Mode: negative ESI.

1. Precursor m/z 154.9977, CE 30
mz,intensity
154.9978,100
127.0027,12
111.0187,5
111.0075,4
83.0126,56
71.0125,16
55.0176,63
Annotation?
Ion C6H3O5-, likely [M-H]- of C6H4O5; structure open. Estimated probability 0.95. RT = 441 s.
Peak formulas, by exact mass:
- 55.0176 = C3H3O- loss of C3O4
- 71.0125 = C3H3O2- loss of C3O3
- 83.0126 = C4H3O2- loss of C2O3
- 111.0075 = C5H3O3- loss of CO2
- 127.0027 = C5H3O4- loss of CO
- 154.9978 = C6H3O5- (precursor)

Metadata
Sample origin: Arabidopsis thaliana
Mass spectrometer: Thermo Q Exactive HF hybrid Orbitrap
Material: plant tissue
Method: HILIC amide, negative mode
Dataset: Arabidopsis Nit1 knockout metabolomics
